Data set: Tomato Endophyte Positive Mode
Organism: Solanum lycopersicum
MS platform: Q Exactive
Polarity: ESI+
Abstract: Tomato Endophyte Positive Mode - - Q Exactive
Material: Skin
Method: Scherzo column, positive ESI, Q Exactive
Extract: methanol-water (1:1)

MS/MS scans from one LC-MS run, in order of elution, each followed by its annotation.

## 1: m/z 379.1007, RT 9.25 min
{"ions": [[379.1006,100,"C16H20NaO9+ precursor"],[335.1104,35,"C15H20NaO7+ loss of CO2"],[293.0994,8,"C13H18NaO6+ loss of C3H2O3"],[361.1662,6],[81.0700,5,"C6H9+"],[229.1228,4],[201.1274,4],[163.0756,4,"C10H11O2+"],[133.1014,3,"C10H13+"],[107.0860,3,"C8H11+"],[123.1174,3,"C9H15+"],[202.1077,3],[84.0808,3],[271.0423,3,"C9H12NaO8+"],[247.1327,2],[123.0807,2,"C8H11O+"],[121.0649,2,"C8H9O+"],[135.0798,2,"C9H11O+"]]}
Annotation: Ion C16H20NaO9+, likely [M+Na]+ of C16H20O9; structure open.
Structure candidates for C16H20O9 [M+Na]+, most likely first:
O=C(O)CC(=O)OCC1OC(OCc2ccccc2)C(O)C(O)C1O, p=19%
Cc1ccc(OC2OC(COC(=O)CC(=O)O)C(O)C(O)C2O)cc1 (in silico), p=5%
not listed, p=76%

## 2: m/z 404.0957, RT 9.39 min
{"ions": [[404.0962,100,"C17H19NNaO9+ precursor"],[360.1064,30,"C16H19NNaO7+ loss of CO2"],[86.0966,22,"C5H12N+"],[318.0953,12,"C14H17NNaO6+ loss of C3H2O3"],[271.0426,11,"C9H12NaO8+"],[227.0530,7,"C8H12NaO6+"],[227.1394,3],[81.0700,3,"C6H9+"],[360.1731,3],[245.1861,2],[109.1013,2,"C8H13+"],[342.0954,2,"C16H17NNaO6+ loss of CH2O3"],[95.0857,2,"C7H11+"],[359.1682,1],[87.1000,1],[123.1174,1]]}
Annotation: Ion C17H19NNaO9+, likely [M+Na]+ of C17H19NO9; structure open. Class: Organooxygen compounds.

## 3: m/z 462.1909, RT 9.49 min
{"ions": [[76.0219,100,"C2H6NS+"],[179.0488,74],[162.0222,69,"C5H8NO3S+"],[297.1266,63,"C14H21N2O3S+"],[116.0166,50,"C4H6NOS+"],[281.2666,36],[315.1377,34,"C14H23N2O4S+"],[84.0446,29,"C4H6NO+"],[233.0595,26],[144.0119,26,"C5H6NO2S+"],[308.0909,25,"C10H18N3O6S+"],[230.1212,19,"C11H20NO2S+"],[212.1108,18,"C11H18NOS+"],[184.1157,18,"C10H18NS+"],[109.1013,18,"C8H13+"],[130.0500,17,"C5H8NO3+"],[194.0997,17,"C11H16NS+"],[142.0322,16,"C6H8NOS+"]]}
Annotation: Ion C19H32N3O8S+, likely [M+H]+ of C19H31N3O8S; structure open.
Structure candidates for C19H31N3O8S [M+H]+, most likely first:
CCCCCC(O)C=C(C=O)NC(CCC(=O)NC(CS)C(=O)NCC(=O)O)C(=O)O, p=18%
not listed, p=82%

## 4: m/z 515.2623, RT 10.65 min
{"ions": [[335.2195,100,"C18H32NaO4+"],[515.2623,50,"C27H40NaO8+ precursor"],[235.1308,30,"C12H20NaO3+"],[203.0317,6,"C9H8NaO4+"],[471.2724,5,"C26H40NaO6+ loss of CO2"]]}
Annotation: Ion C27H40NaO8+, likely [M+Na]+ of C27H40O8; structure open.

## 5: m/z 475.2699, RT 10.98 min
{"ions": [[163.0393,100,"C9H7O3+"],[151.1120,23,"C10H15O+"],[71.0859,15,"C5H11+"],[475.2692,15,"C27H39O7+ precursor"],[99.0806,14,"C6H11O+"],[135.0443,11,"C8H7O2+"],[145.0287,11,"C9H5O2+"],[163.1120,10,"C11H15O+"],[277.2162,7,"C18H29O2+"],[295.2264,5,"C18H31O3+"],[81.0701,5,"C6H9+"],[179.1432,5,"C12H19O+"],[95.0856,4,"C7H11+"],[161.1327,4],[117.0336,4],[447.3471,4],[93.0700,4],[119.0856,3]]}
Annotation: Ion formula probably C27H39O7+.

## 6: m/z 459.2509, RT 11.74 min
{"ions": [[333.2429,100,"C21H33O3+"],[241.1954,50,"C18H25+"],[98.9844,42,"H4O4P+"],[259.2060,37,"C18H27O+"],[119.0859,31,"C9H11+"],[127.0158,24,"C2H8O4P+"],[161.1330,22,"C12H17+"],[93.0700,22,"C7H9+"],[95.0857,22,"C7H11+"],[133.1013,22,"C10H13+"],[105.0701,21,"C8H9+"],[107.0856,20,"C8H11+"],[147.1172,19,"C11H15+"],[81.0701,19,"C6H9+"],[79.0546,17,"C6H7+"],[175.1484,16,"C13H19+"],[159.1169,16,"C12H15+"],[91.0544,16,"C7H7+"]]}
Annotation: Ion C23H40O7P+, likely [M+H]+ of C23H39O7P; structure open.
Structure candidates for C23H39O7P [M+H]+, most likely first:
CCC=CCC=CCC=CCC=CCCCCC(=O)OCC(O)COP(=O)(O)OCC (in silico), p=15%
CCC=CCC=CCC=CCC=CCCCCC(=O)OC(CO)COP(=O)(O)OCC (in silico), p=3%
not listed, p=82%

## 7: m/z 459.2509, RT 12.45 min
{"ions": [[333.2429,100,"C21H33O3+"],[241.1957,53,"C18H25+"],[259.2062,36,"C18H27O+"],[98.9844,33,"H4O4P+"],[161.1329,31,"C12H17+"],[119.0859,28,"C9H11+"],[127.0158,27,"C2H8O4P+"],[93.0701,25,"C7H9+"],[107.0857,21,"C8H11+"],[133.1014,20,"C10H13+"],[81.0702,20,"C6H9+"],[105.0701,20,"C8H9+"],[95.0857,19,"C7H11+"],[147.1172,19,"C11H15+"],[121.1015,18,"C9H13+"],[175.1487,17,"C13H19+"],[135.1172,16,"C10H15+"],[131.0859,15,"C10H11+"]]}
Annotation: Ion C23H40O7P+, likely [M+H]+ of C23H39O7P; structure open.
Structure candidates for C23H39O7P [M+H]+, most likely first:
CCC=CCC=CCC=CCC=CCCCCC(=O)OCC(O)COP(=O)(O)OCC (in silico), p=15%
CCC=CCC=CCC=CCC=CCCCCC(=O)OC(CO)COP(=O)(O)OCC (in silico), p=3%
not listed, p=82%

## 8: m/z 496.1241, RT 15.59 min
{"ions": [[331.0598,100,"C12H15N2O7S+"],[214.0171,57,"C8H8NO4S+"],[317.0437,56,"C11H13N2O7S+"],[367.0815,53,"C12H19N2O9S+"],[421.0925,49,"C15H21N2O10S+ loss of C2H5NO2"],[313.0493,41,"C12H13N2O6S+"],[264.0539,37,"C9H14NO6S+"],[84.0446,34,"C4H6NO+"],[271.0396,33,"C10H11N2O5S+"],[140.0166,33,"C6H6NOS+"],[168.0117,31,"C7H6NO2S+"],[114.0009,28,"C4H4NOS+"],[116.0166,28,"C4H6NOS+"],[130.0500,26,"C5H8NO3+"],[184.0737,23,"C9H12O4+•"],[104.1071,21,"C5H14NO+"],[186.0222,18,"C7H8NO3S+"],[228.0329,17,"C9H10NO4S+"]]}
Annotation: Ion C17H26N3O12S+, likely [M+H]+ of C17H25N3O12S; structure open.
